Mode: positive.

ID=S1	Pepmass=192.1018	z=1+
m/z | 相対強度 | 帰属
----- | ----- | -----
105.0704 | 11 | C8H9+
106.0675 | 18 | 
107.0519 | 18 | 
107.0754 | 33 | 
108.0811 | 64 | C7H10N+
109.0839 | 9 | 
120.0796 | 9 | 
121.0901 | 7 | 
122.0615 | 30 | 
130.0639 | 10 | 
132.0796 | 19 | 
133.0681 | 8 | 
134.0597 | 171 | C8H8NO+
135.0450 | 12 | C8H7O2+
135.0577 | 13 | 
146.0625 | 9 | 
147.1142 | 8 | 
148.0759 | 16 | C9H10NO+
149.0829 | 73 | C9H11NO+•
150.0914 | 260 | C9H12NO+
151.0930 | 14 | 
152.0976 | 9 | 
162.0554 | 27 | C9H8NO2+
164.1042 | 7 | 
173.0708 | 59 | 
174.0916 | 42 | C11H12NO+
181.0736 | 89 | 
192.1020 | 999 | C11H14NO2+ (precursor)
Annotation: The ion is C11H14NO2+. tR 140 s.

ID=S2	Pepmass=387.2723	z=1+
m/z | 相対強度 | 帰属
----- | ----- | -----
178.1198 | 217 | C9H17NNaO+
205.1305 | 999 | C10H18N2NaO+
206.1332 | 108 | 
Annotation: The ion is C20H36N4NaO2+. tR 207 s.

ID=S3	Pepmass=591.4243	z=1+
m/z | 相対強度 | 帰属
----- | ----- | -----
95.0864 | 44 | C7H11+
117.0748 | 44 | 
118.0802 | 78 | 
157.1008 | 47 | C12H13+
164.0802 | 47 | 
168.1428 | 38 | 
183.1070 | 51 | 
195.1081 | 88 | 
195.1783 | 38 | 
215.1504 | 52 | 
223.0926 | 54 | 
231.2188 | 42 | 
249.1846 | 49 | C16H25O2+
253.1479 | 40 | 
334.2134 | 47 | 
336.2327 | 40 | 
393.3590 | 59 | 
411.3618 | 999 | C29H47O+
412.3656 | 234 | 
413.3631 | 59 | C25H49O4+
429.3684 | 48 | 
430.3906 | 40 | 
476.2339 | 39 | 
532.2751 | 157 | 
533.2617 | 40 | 
534.3331 | 108 | 
589.3947 | 73 | 
589.4333 | 127 | 
Annotation: The ion is C35H59O7+. tR 442 s.

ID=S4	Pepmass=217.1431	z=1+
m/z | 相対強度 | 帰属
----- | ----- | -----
103.0537 | 40 | C8H7+
105.0703 | 294 | C8H9+
106.0776 | 36 | 
107.0861 | 83 | C8H11+
110.0720 | 29 | 
119.0874 | 82 | 
120.0871 | 39 | 
121.1020 | 999 | C9H13+
122.1063 | 98 | 
123.0781 | 63 | 
124.0867 | 35 | 
125.0612 | 29 | 
127.0404 | 37 | 
133.0740 | 74 | 
135.0764 | 29 | 
135.1183 | 168 | 
136.1200 | 35 | 
137.0957 | 44 | C9H13O+
138.0988 | 24 | 
142.0557 | 23 | 
143.0537 | 29 | 
147.0800 | 34 | 
151.1097 | 22 | 
161.0942 | 28 | 
163.1119 | 37 | 
170.0677 | 21 | 
174.1377 | 21 | 
181.1251 | 37 | 
Annotation: The ion is C11H21O4+. Another ion of the same compound would help confirm this. tR 155 s.

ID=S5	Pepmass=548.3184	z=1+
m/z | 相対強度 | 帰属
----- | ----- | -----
119.0864 | 94 | C9H11+
137.1348 | 57 | 
161.1304 | 83 | 
177.1589 | 67 | 
187.1481 | 64 | C14H19+
188.1449 | 243 | 
189.1264 | 57 | 
189.1460 | 118 | 
190.1583 | 128 | C13H20N+
207.0611 | 68 | 
207.1369 | 162 | 
216.1416 | 132 | 
234.1489 | 481 | C14H20NO2+
235.1521 | 72 | 
249.1839 | 58 | 
252.1577 | 251 | C12H23NNaO3+
253.1585 | 70 | 
294.1681 | 139 | C14H25NNaO4+
312.1801 | 67 | C16H26NO5+
316.1529 | 154 | C16H23NNaO4+
375.1692 | 110 | 
376.1706 | 253 | 
428.2795 | 118 | 
429.2823 | 88 | C21H42NaO7+
436.1938 | 187 | C20H31NNaO8+
488.2999 | 489 | C26H43NNaO6+
489.3039 | 179 | 
548.3205 | 999 | C28H47NNaO8+ (precursor)
Annotation: C28H47NNaO8+; most likely C28H47NO8 as [M+Na]+. No structure assigned. tR 412 s.

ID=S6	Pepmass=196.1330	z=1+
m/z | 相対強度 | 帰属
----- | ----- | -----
95.0482 | 71 | 
99.0474 | 40 | 
105.0776 | 48 | 
107.0860 | 107 | C8H11+
108.0617 | 44 | 
109.0644 | 999 | C7H9O+
109.1000 | 341 | 
110.0700 | 174 | 
110.1030 | 105 | 
119.0629 | 47 | 
119.0861 | 158 | C9H11+
121.0867 | 48 | 
131.0887 | 87 | 
133.0987 | 77 | 
136.0480 | 66 | 
136.0655 | 44 | 
136.1115 | 247 | C9H14N+
137.0599 | 58 | C8H9O2+
137.0959 | 679 | C9H13O+
138.0972 | 85 | 
140.9232 | 43 | 
154.1223 | 429 | C9H16NO+
155.1227 | 52 | 
162.9849 | 40 | 
165.0190 | 92 | 
166.0285 | 48 | 
175.0334 | 53 | 
196.1349 | 47 | C11H18NO2+ (precursor)
Annotation: The ion is C11H18NO2+. tR 178 s.

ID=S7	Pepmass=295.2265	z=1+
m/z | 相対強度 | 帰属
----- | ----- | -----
103.0550 | 73 | C8H7+
105.0701 | 999 | C8H9+
107.0825 | 72 | 
109.1036 | 75 | 
119.0871 | 124 | 
129.0716 | 173 | 
131.0853 | 276 | C10H11+
132.0853 | 140 | 
135.0812 | 69 | C9H11O+
139.0780 | 76 | 
143.0856 | 594 | C11H11+
145.1031 | 75 | 
147.1147 | 195 | 
153.1204 | 77 | 
156.1782 | 92 | 
158.1040 | 69 | 
159.0836 | 152 | 
165.1301 | 79 | 
169.1001 | 101 | 
171.0797 | 80 | 
171.1153 | 250 | 
173.0950 | 104 | 
184.2049 | 70 | 
185.1266 | 79 | 
186.2193 | 381 | 
209.1153 | 72 | 
235.0240 | 70 | 
277.2208 | 74 | 
Annotation: The ion is C18H31O3+. tR 377 s.
Structure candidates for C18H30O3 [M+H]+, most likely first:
0.14 CCCC(O)C1=CCCC2(C)C(O)CC3CC12OC3(C)C
0.10 CCCC(O)C1=CCCC2(C)CC(O)C3CC12OC3(C)C
0.07 CCCC(O)C1=CC(O)CC2(C)CCC3CC12OC3(C)C
0.06 CCC(O)CC1=CC(O)CC2(C)CCC3CC12OC3(C)C
0.63 none of these

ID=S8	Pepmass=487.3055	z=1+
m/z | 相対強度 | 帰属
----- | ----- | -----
107.0867 | 237 | 
131.0846 | 486 | 
133.1002 | 474 | 
137.0594 | 450 | C8H9O2+
145.1044 | 188 | 
147.1175 | 207 | C11H15+
155.1432 | 999 | C10H19O+
157.1000 | 337 | 
159.1164 | 325 | C12H15+
171.1176 | 295 | C13H15+
173.1322 | 242 | C13H17+
175.1475 | 243 | C13H19+
181.0995 | 250 | 
185.1321 | 448 | C14H17+
187.1473 | 413 | C14H19+
199.1478 | 216 | C15H19+
227.1106 | 320 | 
241.1614 | 242 | 
245.1190 | 273 | 
259.1328 | 392 | C16H19O3+
267.1393 | 196 | C18H19O2+
269.1529 | 316 | C18H21O2+
269.2243 | 226 | 
287.2351 | 524 | 
395.2935 | 410 | C27H39O2+
405.2784 | 455 | C28H37O2+
423.2898 | 741 | C28H39O3+
424.2903 | 222 | 
Annotation: The ion is C29H43O6+. tR 285 s.

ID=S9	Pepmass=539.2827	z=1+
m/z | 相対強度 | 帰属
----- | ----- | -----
105.0693 | 42 | C8H9+
121.1003 | 46 | C9H13+
131.0825 | 21 | 
137.0574 | 21 | 
137.0983 | 26 | 
141.0540 | 20 | 
147.0806 | 20 | 
153.0887 | 36 | 
165.0908 | 707 | C10H13O2+
166.0926 | 70 | 
183.1010 | 551 | C10H15O3+
184.1019 | 56 | 
201.1121 | 156 | C10H17O4+
202.1181 | 28 | 
225.1116 | 999 | C12H17O4+
226.1154 | 103 | 
243.1248 | 184 | 
285.1314 | 69 | C12H22NaO6+
303.1538 | 23 | 
307.1182 | 29 | 
367.1324 | 67 | 
479.2524 | 54 | 
537.2892 | 20 | 
539.2807 | 233 | C26H44NaO10+ (precursor)
Annotation: C26H44NaO10+; most likely C26H44O10 as [M+Na]+. No structure assigned. Class: Carboxylic acids and derivatives. tR 392 s.

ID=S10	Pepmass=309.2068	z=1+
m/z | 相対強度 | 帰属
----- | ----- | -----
95.0836 | 88 | 
105.0706 | 318 | C8H9+
109.0666 | 104 | 
111.0433 | 105 | C6H7O2+
123.0435 | 107 | C7H7O2+
125.0956 | 142 | C8H13O+
129.0660 | 98 | 
133.0636 | 91 | 
133.1019 | 314 | C10H13+
135.1163 | 89 | C10H15+
137.0922 | 94 | 
147.0814 | 131 | C10H11O+
147.1181 | 193 | 
149.0970 | 127 | C10H13O+
151.0779 | 133 | 
151.1093 | 78 | 
157.1051 | 84 | 
165.0908 | 213 | C10H13O2+
175.1105 | 350 | 
181.1243 | 73 | 
193.1218 | 185 | C12H17O2+
207.0968 | 80 | 
217.1955 | 114 | C16H25+
221.1149 | 110 | 
245.1913 | 999 | C17H25O+
246.1921 | 268 | 
263.2019 | 202 | C17H27O2+
292.2047 | 71 | 
Annotation: The ion is C18H29O4+. tR 327 s.

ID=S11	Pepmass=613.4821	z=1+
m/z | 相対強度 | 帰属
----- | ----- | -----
95.0864 | 121 | C7H11+
105.0700 | 105 | C8H9+
109.1018 | 124 | C8H13+
119.0848 | 100 | C9H11+
121.1012 | 177 | C9H13+
123.1158 | 93 | 
131.0853 | 104 | C10H11+
133.1006 | 152 | C10H13+
135.1168 | 218 | C10H15+
145.1013 | 157 | C11H13+
147.1162 | 205 | C11H15+
149.1330 | 164 | C11H17+
159.1171 | 181 | C12H15+
161.1322 | 132 | C12H17+
163.1486 | 102 | C12H19+
173.1320 | 202 | C13H17+
187.1479 | 163 | C14H19+
201.1637 | 94 | C15H21+
259.2060 | 250 | C18H27O+
261.2206 | 363 | C18H29O+
333.2444 | 107 | C21H33O3+
335.2575 | 505 | C21H35O3+
336.2624 | 104 | 
337.2726 | 261 | C21H37O3+
521.4335 | 115 | C36H57O2+
595.4717 | 184 | C39H63O4+
596.4753 | 101 | 
613.4813 | 999 | C39H65O5+ (precursor)
Annotation: C39H65O5+; most likely C39H64O5 as [M+H]+. No structure assigned. tR 497 s.

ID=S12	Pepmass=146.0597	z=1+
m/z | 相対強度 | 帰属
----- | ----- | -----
105.0666 | 75 | 
108.9949 | 62 | 
116.0417 | 64 | 
117.0092 | 52 | 
117.0586 | 359 | 
118.0656 | 999 | C8H8N+
120.0900 | 62 | 
122.0215 | 55 | 
129.0709 | 199 | 
143.0862 | 56 | 
144.0442 | 105 | 
146.0575 | 65 | 
Annotation: The ion is C9H8NO+. tR 183 s.

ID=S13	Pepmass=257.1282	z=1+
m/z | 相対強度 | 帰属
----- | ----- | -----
168.0801 | 170 | C12H10N+
169.0840 | 259 | 
170.0941 | 210 | 
171.1015 | 236 | 
183.0935 | 222 | 
184.1114 | 245 | C13H14N+
185.1074 | 349 | C12H13N2+
186.0872 | 156 | 
186.1174 | 543 | 
187.0886 | 162 | 
197.0835 | 310 | C13H11NO+•
198.0844 | 182 | 
199.0871 | 509 | C12H11N2O+
200.0952 | 969 | C12H12N2O+•
201.1011 | 342 | 
201.1373 | 539 | 
211.0882 | 196 | 
212.1052 | 328 | 
213.0669 | 519 | C12H9N2O2+
213.1017 | 512 | C13H13N2O+
214.1085 | 696 | 
227.0807 | 836 | C13H11N2O2+
228.0886 | 480 | C13H12N2O2+•
229.0957 | 348 | 
229.1335 | 824 | C14H17N2O+
241.0962 | 854 | C14H13N2O2+
242.1049 | 999 | C14H14N2O2+•
257.1275 | 182 | C15H17N2O2+ (precursor)
Annotation: Ion formula probably C15H17N2O2+. tR 255 s.

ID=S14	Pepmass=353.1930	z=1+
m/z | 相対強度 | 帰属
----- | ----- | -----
105.0728 | 57 | 
109.0651 | 46 | C7H9O+
119.0831 | 64 | 
131.0845 | 145 | 
149.0996 | 53 | 
151.0434 | 48 | 
155.0855 | 49 | C12H11+
161.0934 | 61 | C9H14NaO+
173.1312 | 55 | 
175.1136 | 103 | 
177.0903 | 53 | C11H13O2+
181.0823 | 45 | 
187.1076 | 50 | 
203.0669 | 70 | 
203.1431 | 86 | C14H19O+
215.1015 | 58 | 
227.1490 | 60 | 
273.1173 | 63 | 
289.1450 | 51 | 
291.1928 | 999 | C16H28NaO3+
292.1953 | 138 | 
294.1770 | 46 | 
333.1548 | 92 | 
335.1446 | 55 | 
335.1798 | 70 | 
351.1417 | 67 | 
351.1774 | 165 | 
353.1927 | 587 | C17H30NaO6+ (precursor)
Annotation: The ion is C17H30NaO6+. tR 206 s.

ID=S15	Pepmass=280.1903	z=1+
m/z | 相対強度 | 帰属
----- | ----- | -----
109.1010 | 29 | 
150.0916 | 45 | C9H12NO+
152.1066 | 57 | C9H14NO+
165.0915 | 21 | 
178.1215 | 22 | 
194.0806 | 30 | 
195.0893 | 97 | 
224.1277 | 999 | C12H18NO3+
225.1316 | 139 | 
280.1905 | 502 | C16H26NO3+ (precursor)
Annotation: C16H26NO3+; most likely C16H25NO3 as [M+H]+. No structure assigned. tR 357 s.

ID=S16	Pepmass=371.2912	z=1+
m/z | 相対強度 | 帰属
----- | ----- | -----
95.0867 | 119 | 
99.0822 | 46 | 
106.0789 | 45 | 
109.0990 | 73 | 
110.1052 | 45 | 
119.0852 | 133 | C9H11+
121.1003 | 164 | C9H13+
134.0961 | 231 | C9H12N+
136.1116 | 999 | C9H14N+
137.0961 | 230 | C9H13O+
137.1152 | 172 | 
146.0978 | 70 | 
147.0831 | 37 | 
147.1104 | 38 | 
154.1245 | 85 | 
155.1057 | 507 | 
164.1055 | 518 | 
165.1120 | 48 | C7H17O4+
166.1118 | 39 | 
181.1191 | 37 | 
182.1182 | 596 | C10H16NO2+
183.1198 | 99 | 
200.1278 | 965 | C10H18NO3+
201.1207 | 87 | 
201.1312 | 101 | 
269.0544 | 38 | 
312.2523 | 84 | C18H34NO3+
325.2365 | 36 | 
Annotation: C20H39N2O4+; most likely C20H35NO4 as [M+NH4]+. No structure assigned. tR 412 s.

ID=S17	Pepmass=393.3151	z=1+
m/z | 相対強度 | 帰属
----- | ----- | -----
147.1173 | 100 | C11H15+
157.1012 | 523 | C12H13+
159.1171 | 138 | C12H15+
183.1148 | 107 | 
193.1002 | 92 | 
194.1081 | 99 | 
195.1162 | 366 | C15H15+
196.1222 | 114 | 
197.1317 | 263 | C15H17+
207.1184 | 205 | 
208.1216 | 248 | 
209.1313 | 404 | 
210.1393 | 127 | 
211.1472 | 267 | C16H19+
221.1320 | 189 | C17H17+
222.1399 | 144 | C17H18+•
223.1484 | 377 | C17H19+
233.1326 | 120 | 
234.1415 | 219 | C18H18+•
235.1490 | 602 | C18H19+
236.1540 | 170 | 
249.1641 | 999 | C19H21+
250.1708 | 727 | C19H22+•
251.1793 | 439 | C19H23+
252.1848 | 102 | 
267.1737 | 109 | C19H23O+
375.3034 | 552 | C28H39+
376.3048 | 152 | 
Annotation: Ion formula probably C28H41O+. tR 478 s.

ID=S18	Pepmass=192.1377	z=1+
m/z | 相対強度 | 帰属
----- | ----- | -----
95.0526 | 58 | 
105.0688 | 44 | 
107.0465 | 33 | 
109.0637 | 77 | 
117.0643 | 53 | 
118.0693 | 58 | 
119.0489 | 999 | C8H7O+
121.0890 | 34 | 
135.0467 | 147 | 
135.1174 | 63 | C10H15+
148.0879 | 44 | 
149.0835 | 84 | 
150.0902 | 125 | 
151.1253 | 44 | 
152.0322 | 34 | 
159.1164 | 41 | 
173.1067 | 36 | 
175.1134 | 41 | 
181.0710 | 84 | 
190.1036 | 33 | 
192.1410 | 130 | 
Annotation: The ion is C12H18NO+. tR 266 s.

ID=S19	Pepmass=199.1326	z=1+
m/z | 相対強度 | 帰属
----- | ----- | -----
97.0646 | 122 | C6H9O+
101.0798 | 57 | 
105.0718 | 319 | 
109.0677 | 53 | 
114.9700 | 57 | 
117.0688 | 126 | 
118.9479 | 74 | 
119.0868 | 92 | 
121.1021 | 999 | C9H13+
122.1036 | 64 | 
123.0157 | 68 | 
123.0783 | 78 | 
124.0841 | 57 | 
125.0248 | 143 | 
128.0691 | 74 | 
129.0146 | 53 | 
133.0763 | 124 | 
133.1002 | 111 | 
135.0853 | 73 | 
137.0740 | 68 | 
140.0446 | 137 | 
141.0502 | 116 | 
143.0044 | 72 | 
151.0443 | 55 | 
153.0866 | 54 | 
180.0262 | 78 | 
181.1216 | 60 | C11H17O2+
188.0294 | 59 | 
Annotation: The ion is C11H19O3+. tR 152 s.

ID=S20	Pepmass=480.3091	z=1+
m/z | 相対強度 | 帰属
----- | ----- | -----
95.0866 | 59 | C7H11+
96.0898 | 39 | 
97.0678 | 37 | 
97.1020 | 49 | C7H13+
99.0585 | 25 | 
107.0850 | 49 | C8H11+
109.1016 | 48 | C8H13+
119.0843 | 44 | 
121.1013 | 80 | C9H13+
123.1159 | 34 | 
125.1024 | 28 | 
133.1009 | 32 | 
135.1178 | 105 | C10H15+
137.1332 | 42 | C10H17+
149.1359 | 48 | 
150.1331 | 38 | 
163.1488 | 48 | C12H19+
165.1613 | 26 | 
177.1677 | 42 | 
215.1051 | 36 | 
241.1297 | 30 | 
247.2430 | 53 | C18H31+
265.2528 | 116 | C18H33O+
308.2987 | 56 | 
309.2978 | 30 | 
339.2886 | 999 | C21H39O3+
340.2939 | 164 | 
341.2916 | 49 | 
Annotation: Level 3: LPE 18:1 | C23H46NO7P | [M+H]+. tR 361 s.

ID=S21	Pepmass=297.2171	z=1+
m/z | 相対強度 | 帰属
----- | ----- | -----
136.0775 | 21 | 
150.1301 | 32 | 
161.0966 | 34 | 
178.1227 | 276 | C11H16NO+
179.1288 | 24 | 
195.1491 | 999 | C11H19N2O+
196.1528 | 110 | 
Annotation: C16H29N2O3+; most likely C16H28N2O3 as [M+H]+. No structure assigned. tR 266 s.

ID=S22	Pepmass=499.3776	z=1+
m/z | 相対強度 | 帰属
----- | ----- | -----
95.0858 | 292 | C7H11+
107.0859 | 250 | C8H11+
109.1013 | 537 | C8H13+
121.1008 | 236 | C9H13+
123.1169 | 311 | C9H15+
133.0634 | 239 | 
135.1168 | 213 | C10H15+
137.0953 | 455 | C9H13O+
147.1145 | 246 | 
149.1313 | 352 | 
151.0746 | 306 | C9H11O2+
163.1486 | 421 | C12H19+
165.0925 | 750 | 
177.1635 | 350 | C13H21+
189.1636 | 215 | C14H21+
191.1808 | 218 | 
201.1268 | 340 | C14H17O+
203.1431 | 267 | C14H19O+
203.1798 | 218 | C15H23+
205.1957 | 284 | C15H25+
215.1448 | 579 | 
217.1590 | 600 | C15H21O+
219.2101 | 209 | C16H27+
411.3629 | 230 | C29H47O+
421.3503 | 299 | 
437.3398 | 999 | C30H45O2+
438.3448 | 516 | 
439.3555 | 421 | C30H47O2+
Annotation: The ion is C32H51O4+. tR 483 s.

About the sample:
Organism or sample type: Atta texana
Instrument: maXis
Material: fungus garden
Setting: fungus garden layer D
Method: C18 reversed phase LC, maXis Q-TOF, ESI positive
Extract: dichloromethane-methanol (2:1)
Title: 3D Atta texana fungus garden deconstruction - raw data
